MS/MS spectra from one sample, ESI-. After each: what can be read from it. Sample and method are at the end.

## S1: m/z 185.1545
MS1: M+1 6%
DOMINANT, over 50%: 185.155 [C11H21O2- (precursor)]
MINOR, 4 to 15%: 141.092 [C8H13O2- loss of C3H8]
TRACE, up to 4%: 78.959, 123.081 [C8H11O- loss of C3H10O], 99.925, 97.116, 109.130
ID: Ion formula C11H21O2-; adduct and structure open. Retention 10.6 min. Energy setting: 40.

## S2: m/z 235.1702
DOMINANT, over 50%: 220.147 [C14H20O2-•]
MINOR, 4 to 15%: 216.910, 78.959, 235.171 [C15H23O2- (precursor)], 205.124 [C13H17O2- loss of C2H6], 190.849, 178.100, 156.936
TRACE, up to 4%: 220.122, 177.092, 156.895
ID: Ion C15H23O2-, likely [M-H]- of C15H24O2; structure open. Class: Phenols. Retention 10.6 min. Energy setting: 40.
Possible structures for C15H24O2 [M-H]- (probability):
  2,6-di-tert-butyl-4-methoxyphenol, COc1cc(C(C)(C)C)c(O)c(C(C)(C)C)c1, p=0.30
  2,5-Di-tert-butyl-4-methoxyphenol, COc1cc(C(C)(C)C)c(O)cc1C(C)(C)C, p=0.16
  other, p=0.54

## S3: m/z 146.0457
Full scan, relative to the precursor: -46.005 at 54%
DOMINANT, over 50%: 102.056 [C4H8NO2- loss of CO2]
MAJOR, 15 to 50%: 128.035 [C5H6NO3- loss of H2O], 146.046 [C5H8NO4- (precursor)]
MINOR, 4 to 15%: 101.924
ID: Ion formula C5H8NO4-; adduct and structure open. Class: Carboxylic acids and derivatives. Retention 10.6 min. Energy setting: 40.

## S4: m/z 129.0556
DOMINANT, over 50%: 85.029 [C4H5O2- loss of C2H4O], 59.014 [C2H3O2- loss of C4H6O]
MAJOR, 15 to 50%: 83.013 [C4H3O2- loss of C2H6O], 57.034 [C3H5O- loss of C3H4O2], 58.994
ID: Ion formula C6H9O3-; adduct and structure open. Retention 10.6 min. Energy setting: 40.

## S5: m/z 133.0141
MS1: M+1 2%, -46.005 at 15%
DOMINANT, over 50%: 115.004 [C4H3O4- loss of H2O], 71.014 [C3H3O2- loss of CH2O3]
MAJOR, 15 to 50%: 133.014 [C4H5O5- (precursor)]
MINOR, 4 to 15%: 72.993 [C2HO3- loss of C2H4O2], 89.024 [C3H5O3- loss of CO2]
TRACE, up to 4%: 107.036, 115.921, 73.030, 79.892
ID: Ion formula C4H5O5-; adduct and structure open. Retention 10.6 min. Energy setting: 40.

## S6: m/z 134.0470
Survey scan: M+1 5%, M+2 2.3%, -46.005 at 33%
DOMINANT, over 50%: 134.047 [C5H4N5- (precursor)]
MAJOR, 15 to 50%: 107.036 [C4H3N4- loss of HCN]
MINOR, 4 to 15%: 92.025 [C4H2N3- loss of CH2N2]
TRACE, up to 4%: 75.008, 116.007, 90.923
ID: Ion formula C5H4N5-; adduct and structure open. Retention 10.6 min. Energy setting: 40.

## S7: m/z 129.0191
DOMINANT, over 50%: 85.029 [C4H5O2- loss of CO2]
MAJOR, 15 to 50%: 57.034 [C3H5O- loss of C2O3], 59.014 [C2H3O2- loss of C3H2O2], 94.991, 53.071
ID: Ion formula C5H5O4-; adduct and structure open. Retention 10.6 min. Energy setting: 40.

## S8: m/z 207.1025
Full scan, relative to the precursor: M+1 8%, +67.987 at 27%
DOMINANT, over 50%: 93.035 [C6H5O- loss of C6H10O2], 137.024 [C7H5O3- loss of C5H10], 207.103 [C12H15O3- (precursor)]
MAJOR, 15 to 50%: 197.895, 85.066 [C5H9O- loss of C7H6O2], 126.929, 78.959
MINOR, 4 to 15%: 135.030, 91.019, 185.925, 161.033, 112.011
ID: Ion C12H15O3-, likely [M-H]- of C12H16O3; structure open. Class: Benzene and substituted derivatives. Retention 10.6 min. Energy setting: 40.
Possible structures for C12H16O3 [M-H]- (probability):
  Isoamyl salicylate, CC(C)CCOC(=O)c1ccccc1O, p=0.32
  Amyl salicylate, CCCCCOC(=O)c1ccccc1O, p=0.21
  2-methylbutyl 2-hydroxybenzoate, CCC(C)COC(=O)c1ccccc1O, p=0.04
  other, p=0.43

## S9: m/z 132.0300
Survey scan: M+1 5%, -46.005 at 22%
DOMINANT, over 50%: 88.040 [C3H6NO2- loss of CO2], 115.003 [C4H3O4- loss of NH3]
MAJOR, 15 to 50%: 132.030 [C4H6NO4- (precursor)], 71.014 [C3H3O2- loss of CH3NO2]
MINOR, 4 to 15%: 114.019 [C4H4NO3- loss of H2O], 72.993 [C2HO3- loss of C2H5NO], 115.921
ID: Ion formula C4H6NO4-; adduct and structure open. Class: Carboxylic acids and derivatives. Retention 10.6 min. Energy setting: 40.

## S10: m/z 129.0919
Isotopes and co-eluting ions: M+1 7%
DOMINANT, over 50%: 129.092 [C7H13O2- (precursor)]
TRACE, up to 4%: 85.030 [C4H5O2- loss of C3H8], 59.014 [C2H3O2- loss of C5H10], 73.030 [C3H5O2- loss of C4H8], 111.045
ID: Ion C7H13O2-, likely [M-H]- of C7H14O2; structure open. Class: Fatty Acyls. Retention 10.6 min. Energy setting: 40.

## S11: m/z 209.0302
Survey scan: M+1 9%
DOMINANT, over 50%: 165.041 [C5H9O6- loss of CO2], 75.009 [C2H3O3- loss of C4H6O5], 87.009 [C3H3O3- loss of C3H6O5], 129.019 [C5H5O4- loss of CH4O4]
MAJOR, 15 to 50%: 118.998 [C3H3O5- loss of C3H6O3], 100.988 [C3HO4- loss of C3H8O4], 85.029 [C4H5O2- loss of C2H4O6], 57.034 [C3H5O- loss of C3H4O7], 59.013 [C2H3O2- loss of C4H6O6], 147.029 [C5H7O5- loss of CH2O3], 190.849, 71.013 [C3H3O2- loss of C3H6O6]
MINOR, 4 to 15%: 78.959, 165.857
ID: Ion C6H9O8-, likely [M-H]- of C6H10O8; structure open. Retention 10.7 min. Energy setting: 40.
Possible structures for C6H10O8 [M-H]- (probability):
  2-hydroxy-2-(1,2,3-trihydroxypropyl)propanedioic acid, O=C(O)C(O)(C(=O)O)C(O)C(O)CO, p=0.12
  Mucic acid, O=C(O)C(O)C(O)C(O)C(O)C(=O)O, p=0.03
  other, p=0.85

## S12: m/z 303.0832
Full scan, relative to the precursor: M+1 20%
DOMINANT, over 50%: 128.035 [C5H6NO3- (*C(CC(=O)O)NC(C)=O)], 96.009 [C4H2NO2-]
MAJOR, 15 to 50%: 285.072 [C11H13N2O7- loss of H2O], 146.045 [C5H8NO4- (*NC(CCC(=O)O)C(=O)O)], 155.046 [C6H7N2O3- loss of C5H8O5]
MINOR, 4 to 15%: 58.030 [C2H4NO-], 78.959, 102.056 [C4H8NO2-], 182.045 [C8H8NO4- loss of C3H7NO4], 226.036 [C9H8NO6- loss of C2H7NO2], 242.858, 235.149
TRACE, up to 4%: 96.993 [C4HO3-], 142.975, 162.937, 151.979
ID: spaglumic acid, C11H16N2O8, [M-H]-, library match (level 2). SMILES CC(=O)NC(CC(=O)O)C(=O)NC(CCC(=O)O)C(=O)O. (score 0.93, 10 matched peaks). Retention 10.7 min. Energy setting: 40.

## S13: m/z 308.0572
DOMINANT, over 50%: 96.969 [H2O4P-]
MAJOR, 15 to 50%: 78.959 [O3P-]
MINOR, 4 to 15%: 195.790, 254.023
TRACE, up to 4%: 57.916
ID: Ion formula C7H19NO8PS-; adduct and structure open. Retention 10.7 min. Energy setting: 40.

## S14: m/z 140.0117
DOMINANT, over 50%: 78.959 [O3P- loss of C2H7NO]
MINOR, 4 to 15%: 113.935, 140.012 [C2H7NO4P- (precursor)]
TRACE, up to 4%: 99.926
ID: Ion C2H7NO4P-, likely [M-H]- of C2H8NO4P; structure open. Retention 10.7 min. Energy setting: 40.
Possible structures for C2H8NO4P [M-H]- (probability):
  Ethanolamine phosphate, NCCOP(=O)(O)O, p=0.11
  other, p=0.89

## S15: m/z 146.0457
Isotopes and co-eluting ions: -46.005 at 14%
DOMINANT, over 50%: 102.056 [C4H8NO2- loss of CO2]
MAJOR, 15 to 50%: 128.035 [C5H6NO3- loss of H2O], 146.045 [C5H8NO4- (precursor)]
MINOR, 4 to 15%: 101.924
ID: Ion formula C5H8NO4-; adduct and structure open. Class: Carboxylic acids and derivatives. Retention 10.8 min. Energy setting: 40.

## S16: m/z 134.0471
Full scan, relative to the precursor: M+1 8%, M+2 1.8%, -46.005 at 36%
DOMINANT, over 50%: 134.047 [C5H4N5- (precursor)]
MAJOR, 15 to 50%: 107.036 [C4H3N4- loss of HCN]
MINOR, 4 to 15%: 92.025 [C4H2N3- loss of CH2N2]
TRACE, up to 4%: 116.007, 65.014, 57.027
ID: Ion formula C5H4N5-; adduct and structure open. Retention 10.8 min. Energy setting: 40.

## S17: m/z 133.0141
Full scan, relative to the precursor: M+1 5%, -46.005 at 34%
DOMINANT, over 50%: 115.004 [C4H3O4- loss of H2O], 71.014 [C3H3O2- loss of CH2O3]
MAJOR, 15 to 50%: 133.014 [C4H5O5- (precursor)]
MINOR, 4 to 15%: 72.993 [C2HO3- loss of C2H4O2], 107.036, 89.024 [C3H5O3- loss of CO2], 73.029
TRACE, up to 4%: 115.921, 75.045
ID: Ion formula C4H5O5-; adduct and structure open. Retention 10.8 min. Energy setting: 40.

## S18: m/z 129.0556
DOMINANT, over 50%: 129.055 [C6H9O3- (precursor)], 85.029 [C4H5O2- loss of C2H4O], 59.014 [C2H3O2- loss of C4H6O]
MAJOR, 15 to 50%: 83.050 [C5H7O- loss of CH2O2], 111.045 [C6H7O2- loss of H2O], 57.034 [C3H5O- loss of C3H4O2], 85.066 [C5H9O- loss of CO2], 78.959, 59.950, 58.993, 62.984, 51.033
ID: Ion formula C6H9O3-; adduct and structure open. Retention 10.9 min. Energy setting: 40.

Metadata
Acquired on: Thermo Q Exactive HF-X Orbitrap
Preparation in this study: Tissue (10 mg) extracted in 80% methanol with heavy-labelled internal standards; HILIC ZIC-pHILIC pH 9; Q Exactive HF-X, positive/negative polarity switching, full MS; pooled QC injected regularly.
Run type: pooled QC
Method: data-dependent MS/MS, negative mode
Sample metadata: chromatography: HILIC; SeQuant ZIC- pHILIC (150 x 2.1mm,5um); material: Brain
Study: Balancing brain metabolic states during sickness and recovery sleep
